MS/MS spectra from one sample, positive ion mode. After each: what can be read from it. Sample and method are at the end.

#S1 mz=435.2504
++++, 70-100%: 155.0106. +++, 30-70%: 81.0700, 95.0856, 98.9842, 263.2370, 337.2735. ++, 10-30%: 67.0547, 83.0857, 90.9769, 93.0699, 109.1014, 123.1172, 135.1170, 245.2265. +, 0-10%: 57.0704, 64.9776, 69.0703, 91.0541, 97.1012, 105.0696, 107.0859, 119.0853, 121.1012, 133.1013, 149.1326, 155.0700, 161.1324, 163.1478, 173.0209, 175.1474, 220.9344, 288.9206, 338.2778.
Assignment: Likely formula C21H39O7P ([M+H]+, ion C21H40O7P+). Class: Glycerophospholipids. It comes off at 390 s.
Peak formulas, by exact mass: 57.0704: C4H9+ | 67.0547: C5H7+ | 69.0703: C5H9+ | 81.0700: C6H9+ | 83.0857: C6H11+ | 91.0541: C7H7+ | 93.0699: C7H9+ | 95.0856: C7H11+ | 97.1012: C7H13+ | 98.9842: H4O4P+ | 105.0696: C8H9+ | 107.0859: C8H11+ | 109.1014: C8H13+ | 119.0853: C9H11+ | 121.1012: C9H13+ | 123.1172: C9H15+ | 133.1013: C10H13+ | 135.1170: C10H15+ | 149.1326: C11H17+ | 155.0106: C3H8O5P+ | 155.0700: C8H11O3+ | 161.1324: C12H17+ | 163.1478: C12H19+ | 173.0209: C3H10O6P+ | 175.1474: C13H19+ | 245.2265: C18H29+ | 263.2370: C18H31O+ | 337.2735: C21H37O3+ (H3PO4 lost)

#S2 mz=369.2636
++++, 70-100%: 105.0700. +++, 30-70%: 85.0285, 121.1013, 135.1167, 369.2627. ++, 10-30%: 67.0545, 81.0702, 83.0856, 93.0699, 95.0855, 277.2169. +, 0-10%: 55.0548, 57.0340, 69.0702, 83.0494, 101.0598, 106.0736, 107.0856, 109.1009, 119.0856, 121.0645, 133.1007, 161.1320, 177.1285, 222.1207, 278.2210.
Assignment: Composition C21H37O5+; not identified further. It comes off at 351 s.
Peak formulas, by exact mass: 55.0548: C4H7+ | 57.0340: C3H5O+ | 67.0545: C5H7+ | 69.0702: C5H9+ | 81.0702: C6H9+ | 83.0494: C5H7O+ | 83.0856: C6H11+ | 85.0285: C4H5O2+ | 93.0699: C7H9+ | 95.0855: C7H11+ | 101.0598: C5H9O2+ | 105.0700: C8H9+ | 107.0856: C8H11+ | 109.1009: C8H13+ | 119.0856: C9H11+ | 121.0645: C8H9O+ | 121.1013: C9H13+ | 133.1007: C10H13+ | 135.1167: C10H15+ | 161.1320: C12H17+ | 177.1285: C12H17O+ | 277.2169: C18H29O2+ (C3H8O3 lost) | 369.2627: C21H37O5+ (precursor)

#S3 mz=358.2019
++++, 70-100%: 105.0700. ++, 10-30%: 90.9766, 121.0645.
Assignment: Likely formula C21H24O4 ([M+NH4]+, ion C21H28NO4+). It comes off at 392 s.
Ranked candidates for C21H24O4 [M+NH4]+: 3,9-bis(4-methylphenyl)-2,4,8,10-tetraoxaspiro[5.5]undecane, Cc1ccc(C2OCC3(CO2)COC(c2ccc(C)cc2)OC3)cc1: 26% | Cc1ccc(C2OC(C)C3OC(c4ccc(C)cc4)OCC3O2)cc1: 10% | 3,9-bis(2-methylphenyl)-2,4,8,10-tetraoxaspiro[5.5]undecane, Cc1ccccc1C1OCC2(CO1)COC(c1ccccc1C)OC2: 8% | 3,9-bis(3-methylphenyl)-2,4,8,10-tetraoxaspiro[5.5]undecane, Cc1cccc(C2OCC3(CO2)COC(c2cccc(C)c2)OC3)c1: 8% | none of these: 48%
Peak formulas, by exact mass: 105.0700: C8H9+ | 121.0645: C8H9O+

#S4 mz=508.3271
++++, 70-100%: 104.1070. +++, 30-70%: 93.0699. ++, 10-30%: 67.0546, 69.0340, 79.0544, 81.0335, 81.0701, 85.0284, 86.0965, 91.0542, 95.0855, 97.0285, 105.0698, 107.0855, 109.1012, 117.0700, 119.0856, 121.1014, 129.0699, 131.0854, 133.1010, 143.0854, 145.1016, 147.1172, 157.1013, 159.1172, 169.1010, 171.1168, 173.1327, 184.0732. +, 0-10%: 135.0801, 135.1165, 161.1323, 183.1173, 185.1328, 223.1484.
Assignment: Best ion formula, uncertain: C28H46NO7+. It comes off at 399 s.
Peak formulas, by exact mass: 67.0546: C5H7+ | 69.0340: C4H5O+ | 79.0544: C6H7+ | 81.0335: C5H5O+ | 81.0701: C6H9+ | 85.0284: C4H5O2+ | 86.0965: C5H12N+ | 91.0542: C7H7+ | 93.0699: C7H9+ | 95.0855: C7H11+ | 97.0285: C5H5O2+ | 104.1070: C5H14NO+ | 105.0698: C8H9+ | 107.0855: C8H11+ | 109.1012: C8H13+ | 117.0700: C9H9+ | 119.0856: C9H11+ | 121.1014: C9H13+ | 129.0699: C10H9+ | 131.0854: C10H11+ | 133.1010: C10H13+ | 135.0801: C9H11O+ | 135.1165: C10H15+ | 143.0854: C11H11+ | 145.1016: C11H13+ | 147.1172: C11H15+ | 157.1013: C12H13+ | 159.1172: C12H15+ | 161.1323: C12H17+ | 169.1010: C13H13+ | 171.1168: C13H15+ | 173.1327: C13H17+ | 183.1173: C14H15+ | 184.0732: C9H12O4+• | 185.1328: C14H17+ | 223.1484: C17H19+

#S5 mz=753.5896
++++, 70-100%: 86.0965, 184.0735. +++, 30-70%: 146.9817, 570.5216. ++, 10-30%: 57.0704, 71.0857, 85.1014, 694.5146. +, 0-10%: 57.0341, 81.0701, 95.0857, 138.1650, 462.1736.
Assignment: Composition C41H83N2NaO6P+; not identified further. Class: Sphingolipids. It comes off at 474 s.
Peak formulas, by exact mass: 57.0341: C3H5O+ | 57.0704: C4H9+ | 71.0857: C5H11+ | 81.0701: C6H9+ | 85.1014: C6H13+ | 86.0965: C5H12N+ | 95.0857: C7H11+ | 146.9817: C2H5NaO4P+ | 570.5216: C36H69NNaO2+ | 694.5146: C38H74NNaO6P+ (C3H9N lost)

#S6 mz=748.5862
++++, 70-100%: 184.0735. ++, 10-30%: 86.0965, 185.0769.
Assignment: Lipid: PC 33:0 (C41H82NO8P, [M+H]+). It comes off at 517 s.
Peak formulas, by exact mass: 86.0965: C5H12N+ | 184.0735: C5H15NO4P+

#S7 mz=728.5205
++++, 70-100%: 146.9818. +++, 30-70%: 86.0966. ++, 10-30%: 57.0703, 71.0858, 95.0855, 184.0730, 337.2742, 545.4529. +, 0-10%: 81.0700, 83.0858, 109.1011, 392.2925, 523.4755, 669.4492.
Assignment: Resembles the [M+Na]+ spectrum of PC 34:1 (m/z 782.5670); the precursor differs by -C4H6. Formula C38H76NO8P, [M+Na]+. The formula is firmer than the structure. It comes off at 495 s.
Peak formulas, by exact mass: 57.0703: C4H9+ | 71.0858: C5H11+ | 81.0700: C6H9+ | 83.0858: C6H11+ | 86.0966: C5H12N+ | 95.0855: C7H11+ | 109.1011: C8H13+ | 146.9818: C2H5NaO4P+ | 545.4529: C33H62NaO4+ | 669.4492: C35H67NaO8P+ (C3H9N lost)
